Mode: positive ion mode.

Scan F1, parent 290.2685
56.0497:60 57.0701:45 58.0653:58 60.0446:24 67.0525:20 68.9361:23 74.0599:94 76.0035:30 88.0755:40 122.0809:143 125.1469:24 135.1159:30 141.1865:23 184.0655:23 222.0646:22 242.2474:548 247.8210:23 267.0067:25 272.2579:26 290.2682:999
C16H36NO3+; most likely C16H35NO3 as [M+H]+. No structure assigned. Class: Organonitrogen compounds. Confidence 0.87. Retention time: 517 s.
Possible structures for C16H35NO3 [M+H]+ (probability): N,N-bis(2-hydroxyethyl)dodecan-1-amine oxide, CCCCCCCCCCCC[N+]([O-])(CCO)CCO (49%) | none of these (51%)
Peak assignments: 56.0497: C3H6N+ | 57.0701: C4H9+ | 58.0653: C3H8N+ | 60.0446: C2H6NO+ | 74.0599: C3H8NO+ | 88.0755: C4H10NO+ | 122.0809: C4H12NO3+ | 135.1159: C10H15+ | 242.2474: C15H32NO+ | 272.2579: C16H34NO2+ | 290.2682: C16H36NO3+ (precursor)

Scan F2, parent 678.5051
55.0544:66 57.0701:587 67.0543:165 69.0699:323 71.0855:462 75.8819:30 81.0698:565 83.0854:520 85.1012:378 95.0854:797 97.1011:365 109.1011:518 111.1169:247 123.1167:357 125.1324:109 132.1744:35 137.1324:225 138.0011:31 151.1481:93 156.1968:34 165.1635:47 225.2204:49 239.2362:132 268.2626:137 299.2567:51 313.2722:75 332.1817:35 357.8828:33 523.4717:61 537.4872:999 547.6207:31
Fragments are those of a phosphatidylethanolamine. Mass fits PE 31:0, C36H72NO8P, as [M+H]+. Only the total of carbons and double bonds is known. Retention time: 496 s.
Peak assignments: 55.0544: C4H7+ | 57.0701: C4H9+ | 67.0543: C5H7+ | 69.0699: C5H9+ | 71.0855: C5H11+ | 81.0698: C6H9+ | 83.0854: C6H11+ | 85.1012: C6H13+ | 95.0854: C7H11+ | 97.1011: C7H13+ | 109.1011: C8H13+ | 111.1169: C8H15+ | 123.1167: C9H15+ | 125.1324: C9H17+ | 137.1324: C10H17+ | 151.1481: C11H19+ | 165.1635: C12H21+ | 225.2204: C15H29O+ | 239.2362: C16H31O+ | 268.2626: C17H34NO+ | 299.2567: C18H35O3+ | 523.4717: C33H63O4+ | 537.4872: C34H65O4+

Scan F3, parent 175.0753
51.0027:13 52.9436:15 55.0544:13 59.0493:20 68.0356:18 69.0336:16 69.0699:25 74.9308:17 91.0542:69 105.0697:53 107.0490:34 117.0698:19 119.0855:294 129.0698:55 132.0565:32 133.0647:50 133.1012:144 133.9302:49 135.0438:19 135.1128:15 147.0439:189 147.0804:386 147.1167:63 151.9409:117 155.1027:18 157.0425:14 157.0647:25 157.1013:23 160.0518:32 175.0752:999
Composition C11H11O2+; not identified further. Confidence 1.00. Retention time: 501 s.
Peak assignments: 59.0493: C3H7O+ | 69.0336: C4H5O+ | 91.0542: C7H7+ | 105.0697: C8H9+ | 107.0490: C7H7O+ | 117.0698: C9H9+ | 119.0855: C9H11+ | 129.0698: C10H9+ | 133.0647: C9H9O+ | 135.0438: C8H7O2+ | 147.0439: C9H7O2+ | 147.0804: C10H11O+ | 157.0647: C11H9O+ | 175.0752: C11H11O2+ (precursor)

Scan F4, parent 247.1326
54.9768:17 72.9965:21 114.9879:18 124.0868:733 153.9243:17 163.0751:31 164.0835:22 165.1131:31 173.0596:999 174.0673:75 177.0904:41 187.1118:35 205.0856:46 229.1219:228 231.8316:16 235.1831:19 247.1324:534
Composition C15H19O3+; not identified further. Confidence 0.98. Retention time: 519 s.
Peak assignments: 173.0596: C11H9O2+ | 177.0904: C11H13O2+ | 205.0856: C12H13O3+ | 229.1219: C15H17O2+ | 247.1324: C15H19O3+ (precursor)

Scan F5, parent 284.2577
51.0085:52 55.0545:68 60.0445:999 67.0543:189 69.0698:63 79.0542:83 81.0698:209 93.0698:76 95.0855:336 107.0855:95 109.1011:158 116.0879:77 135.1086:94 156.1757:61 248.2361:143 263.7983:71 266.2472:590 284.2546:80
Composition C17H34NO2+; not identified further. Confidence 1.00. Retention time: 506 s.
Peak assignments: 55.0545: C4H7+ | 60.0445: C2H6NO+ | 67.0543: C5H7+ | 69.0698: C5H9+ | 79.0542: C6H7+ | 81.0698: C6H9+ | 93.0698: C7H9+ | 95.0855: C7H11+ | 107.0855: C8H11+ | 109.1011: C8H13+ | 248.2361: C17H30N+ | 266.2472: C17H32NO+

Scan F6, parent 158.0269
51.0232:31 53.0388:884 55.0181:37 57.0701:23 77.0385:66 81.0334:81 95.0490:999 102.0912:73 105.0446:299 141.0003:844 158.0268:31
Neutral formula C6H7NO2S ([M+H]+); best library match Benzenesulfonamide, SMILES N=S(=O)(O)c1ccccc1. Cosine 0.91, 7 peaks. Retention time: 509 s.
Peak assignments: 53.0388: C4H5+ | 55.0181: C3H3O+ | 77.0385: C6H5+ phenyl | 81.0334: C5H5O+ | 95.0490: C6H7O+ | 141.0003: C6H5O2S+ | 158.0268: C6H8NO2S+ (precursor)

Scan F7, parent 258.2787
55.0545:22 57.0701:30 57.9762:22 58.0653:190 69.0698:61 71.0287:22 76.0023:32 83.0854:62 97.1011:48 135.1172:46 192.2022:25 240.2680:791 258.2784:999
C16H36NO+; most likely C16H35NO as [M+H]+. No structure assigned. Confidence 0.95. Retention time: 505 s.
Possible structures for C16H35NO [M+H]+ (probability): 1-aminohexadecan-2-ol, CCCCCCCCCCCCCCC(O)CN (22%) | CCCCCCCCCCCCC(O)CCCN (in silico) (3%) | none of these (75%)
Peak assignments: 58.0653: C3H8N+ | 69.0698: C5H9+ | 83.0854: C6H11+ | 97.1011: C7H13+ | 240.2680: C16H34N+ | 258.2784: C16H36NO+ (precursor)

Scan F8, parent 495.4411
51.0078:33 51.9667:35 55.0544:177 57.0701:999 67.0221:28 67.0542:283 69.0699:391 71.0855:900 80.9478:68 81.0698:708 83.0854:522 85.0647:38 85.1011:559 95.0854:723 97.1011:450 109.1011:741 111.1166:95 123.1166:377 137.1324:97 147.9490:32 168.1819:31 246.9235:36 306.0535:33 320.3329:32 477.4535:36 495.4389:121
C31H59O4+; most likely C31H60O5 as [M+H-H2O]+. No structure assigned. Class: Glycerolipids. Confidence 0.99. Retention time: 497 s.
Peak assignments: 55.0544: C4H7+ | 57.0701: C4H9+ | 67.0542: C5H7+ | 69.0699: C5H9+ | 71.0855: C5H11+ | 81.0698: C6H9+ | 83.0854: C6H11+ | 85.1011: C6H13+ | 95.0854: C7H11+ | 97.1011: C7H13+ | 109.1011: C8H13+ | 111.1166: C8H15+ | 123.1166: C9H15+ | 137.1324: C10H17+ | 495.4389: C31H59O4+ (precursor)

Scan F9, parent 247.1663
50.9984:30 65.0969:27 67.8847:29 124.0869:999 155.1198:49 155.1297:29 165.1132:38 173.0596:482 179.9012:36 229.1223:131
Not annotated. Retention time: 496 s.

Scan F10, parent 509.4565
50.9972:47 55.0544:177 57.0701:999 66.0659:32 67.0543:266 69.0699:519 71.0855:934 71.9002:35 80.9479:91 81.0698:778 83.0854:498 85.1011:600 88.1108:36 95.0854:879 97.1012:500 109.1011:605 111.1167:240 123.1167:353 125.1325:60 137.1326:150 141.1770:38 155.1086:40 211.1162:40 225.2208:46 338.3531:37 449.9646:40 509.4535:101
Composition C32H61O4+; not identified further. Class: Glycerolipids. May be an in-source fragment. Confidence 0.92. Retention time: 504 s.
Peak assignments: 55.0544: C4H7+ | 57.0701: C4H9+ | 67.0543: C5H7+ | 69.0699: C5H9+ | 71.0855: C5H11+ | 81.0698: C6H9+ | 83.0854: C6H11+ | 85.1011: C6H13+ | 95.0854: C7H11+ | 97.1012: C7H13+ | 109.1011: C8H13+ | 111.1167: C8H15+ | 123.1167: C9H15+ | 125.1325: C9H17+ | 137.1326: C10H17+ | 225.2208: C15H29O+ | 509.4535: C32H61O4+ (precursor)

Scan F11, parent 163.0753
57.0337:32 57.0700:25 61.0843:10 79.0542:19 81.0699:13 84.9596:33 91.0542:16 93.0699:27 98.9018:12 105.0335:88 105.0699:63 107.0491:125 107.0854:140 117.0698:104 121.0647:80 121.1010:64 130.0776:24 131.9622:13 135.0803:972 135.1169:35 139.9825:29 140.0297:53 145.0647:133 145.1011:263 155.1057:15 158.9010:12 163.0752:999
Composition C10H11O2+; not identified further. Confidence 1.00. Retention time: 500 s.
Peak assignments: 105.0335: C7H5O+ | 105.0699: C8H9+ | 107.0491: C7H7O+ | 107.0854: C8H11+ | 117.0698: C9H9+ | 121.0647: C8H9O+ | 135.0803: C9H11O+ | 145.0647: C10H9O+ | 163.0752: C10H11O2+ (precursor)

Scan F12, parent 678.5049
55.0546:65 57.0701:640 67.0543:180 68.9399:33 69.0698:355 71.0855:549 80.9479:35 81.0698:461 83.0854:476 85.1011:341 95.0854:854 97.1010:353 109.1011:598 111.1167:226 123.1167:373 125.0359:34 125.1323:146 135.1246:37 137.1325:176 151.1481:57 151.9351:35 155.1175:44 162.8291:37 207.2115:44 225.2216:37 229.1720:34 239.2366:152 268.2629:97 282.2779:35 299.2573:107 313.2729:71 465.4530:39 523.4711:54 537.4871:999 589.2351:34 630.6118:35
[M+H]+ of PE 31:0, C36H72NO8P (rule-based lipid annotation). Retention time: 516 s.
Peak assignments: 55.0546: C4H7+ | 57.0701: C4H9+ | 67.0543: C5H7+ | 69.0698: C5H9+ | 71.0855: C5H11+ | 81.0698: C6H9+ | 83.0854: C6H11+ | 85.1011: C6H13+ | 95.0854: C7H11+ | 97.1010: C7H13+ | 109.1011: C8H13+ | 111.1167: C8H15+ | 123.1167: C9H15+ | 125.1323: C9H17+ | 137.1325: C10H17+ | 151.1481: C11H19+ | 207.2115: C15H27+ | 239.2366: C16H31O+ | 268.2629: C17H34NO+ | 299.2573: C18H35O3+ | 313.2729: C19H37O3+ | 523.4711: C33H63O4+ | 537.4871: C34H65O4+

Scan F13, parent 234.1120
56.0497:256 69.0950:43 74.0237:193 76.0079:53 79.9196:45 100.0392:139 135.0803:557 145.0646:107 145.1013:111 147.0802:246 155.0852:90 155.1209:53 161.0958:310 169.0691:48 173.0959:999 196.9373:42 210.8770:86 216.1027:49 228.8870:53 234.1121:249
Composition C13H16NO3+; not identified further. Class: Phenol ethers. Confidence 1.00. Retention time: 492 s.
Peak assignments: 56.0497: C3H6N+ | 74.0237: C2H4NO2+ | 100.0392: C4H6NO2+ | 135.0803: C9H11O+ | 145.0646: C10H9O+ | 145.1013: C11H13+ | 147.0802: C10H11O+ | 155.0852: C12H11+ | 161.0958: C11H13O+ | 173.0959: C12H13O+ | 234.1121: C13H16NO3+ (precursor)

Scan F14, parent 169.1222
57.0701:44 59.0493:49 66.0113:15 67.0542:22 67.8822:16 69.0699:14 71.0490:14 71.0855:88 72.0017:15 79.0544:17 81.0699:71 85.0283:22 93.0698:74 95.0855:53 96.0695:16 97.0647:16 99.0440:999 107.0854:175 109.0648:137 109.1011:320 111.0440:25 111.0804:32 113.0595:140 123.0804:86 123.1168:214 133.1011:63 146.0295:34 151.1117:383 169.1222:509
Composition C10H17O2+; not identified further. Confidence 1.00. Retention time: 503 s.
Peak assignments: 57.0701: C4H9+ | 59.0493: C3H7O+ | 71.0855: C5H11+ | 81.0699: C6H9+ | 93.0698: C7H9+ | 95.0855: C7H11+ | 99.0440: C5H7O2+ | 107.0854: C8H11+ | 109.0648: C7H9O+ | 109.1011: C8H13+ | 113.0595: C6H9O2+ | 123.0804: C8H11O+ | 123.1168: C9H15+ | 133.1011: C10H13+ | 151.1117: C10H15O+ | 169.1222: C10H17O2+ (precursor)

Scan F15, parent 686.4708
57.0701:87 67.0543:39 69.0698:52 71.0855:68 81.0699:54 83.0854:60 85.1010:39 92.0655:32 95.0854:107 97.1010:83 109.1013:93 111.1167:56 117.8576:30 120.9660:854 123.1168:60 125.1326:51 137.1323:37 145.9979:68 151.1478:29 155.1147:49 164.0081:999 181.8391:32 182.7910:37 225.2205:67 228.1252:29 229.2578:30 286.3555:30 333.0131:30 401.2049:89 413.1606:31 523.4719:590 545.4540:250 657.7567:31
C35H70NNaO8P+; most likely C35H70NO8P as [M+Na]+. No structure assigned. Class: Glycerophospholipids. Confidence 0.94. Retention time: 496 s.
Peak assignments: 57.0701: C4H9+ | 69.0698: C5H9+ | 71.0855: C5H11+ | 81.0699: C6H9+ | 83.0854: C6H11+ | 95.0854: C7H11+ | 97.1010: C7H13+ | 109.1013: C8H13+ | 111.1167: C8H15+ | 123.1168: C9H15+ | 125.1326: C9H17+ | 145.9979: C2H6NNaO3P+ | 164.0081: C2H8NNaO4P+ | 225.2205: C15H29O+ | 401.2049: C18H35NaO6P+ | 523.4719: C33H63O4+ | 545.4540: C33H62NaO4+

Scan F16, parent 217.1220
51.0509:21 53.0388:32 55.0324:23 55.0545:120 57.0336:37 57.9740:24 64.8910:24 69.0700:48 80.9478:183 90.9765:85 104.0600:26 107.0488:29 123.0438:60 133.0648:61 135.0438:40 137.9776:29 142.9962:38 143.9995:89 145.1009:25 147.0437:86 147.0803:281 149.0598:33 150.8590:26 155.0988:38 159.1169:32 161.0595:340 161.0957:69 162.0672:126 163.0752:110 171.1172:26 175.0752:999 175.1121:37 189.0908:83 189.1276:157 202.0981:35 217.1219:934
Composition C14H17O2+; not identified further. Confidence 1.00. Retention time: 499 s.
Peak assignments: 55.0545: C4H7+ | 69.0700: C5H9+ | 123.0438: C7H7O2+ | 133.0648: C9H9O+ | 135.0438: C8H7O2+ | 147.0437: C9H7O2+ | 147.0803: C10H11O+ | 161.0595: C10H9O2+ | 161.0957: C11H13O+ | 162.0672: C10H10O2+• | 163.0752: C10H11O2+ | 175.0752: C11H11O2+ | 189.0908: C12H13O2+ | 189.1276: C13H17O+ | 217.1219: C14H17O2+ (precursor)

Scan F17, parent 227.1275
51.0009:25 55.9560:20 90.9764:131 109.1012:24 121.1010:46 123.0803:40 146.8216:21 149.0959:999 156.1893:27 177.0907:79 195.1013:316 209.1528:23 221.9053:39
C12H19O4+; most likely C12H18O4 as [M+H]+. No structure assigned. Confidence 0.97. Retention time: 511 s.
Peak assignments: 121.1010: C9H13+ | 149.0959: C10H13O+ | 177.0907: C11H13O2+ | 195.1013: C11H15O3+

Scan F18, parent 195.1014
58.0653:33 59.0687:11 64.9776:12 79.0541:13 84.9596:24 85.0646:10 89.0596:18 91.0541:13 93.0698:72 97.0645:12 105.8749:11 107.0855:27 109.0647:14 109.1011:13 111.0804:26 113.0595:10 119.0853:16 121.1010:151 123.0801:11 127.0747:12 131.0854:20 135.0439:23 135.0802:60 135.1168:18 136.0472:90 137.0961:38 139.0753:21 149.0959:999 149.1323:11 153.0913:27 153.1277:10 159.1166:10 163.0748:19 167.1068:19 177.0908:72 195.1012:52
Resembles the [M+H-H2O]+ spectrum of 3,4-dihydroxyphenylglycol (OCC(O)c1ccc(O)c(O)c1, m/z 153.0546); the precursor differs by +C3H6. Ion formula C11H15O3+. The scaffold is a hypothesis. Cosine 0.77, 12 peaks. Possibly an in-source product of F17. Retention time: 511 s.
Peak assignments: 79.0541: C6H7+ | 93.0698: C7H9+ | 97.0645: C6H9O+ | 107.0855: C8H11+ | 109.1011: C8H13+ | 111.0804: C7H11O+ | 121.1010: C9H13+ | 135.0439: C8H7O2+ | 135.0802: C9H11O+ | 137.0961: C9H13O+ | 149.0959: C10H13O+ | 153.0913: C9H13O2+ | 167.1068: C10H15O2+ | 177.0908: C11H13O2+ | 195.1012: C11H15O3+ (precursor)

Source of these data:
Sample origin: Bacteroides thetaiotaomicron
Strain: VPI-5482
Genotype: wild type
Method: positive mode, data-dependent MS2
Treatment: alkyne palmitic acid
Study: Labeled B. thetaiotaomicron sphingolipids and host systems
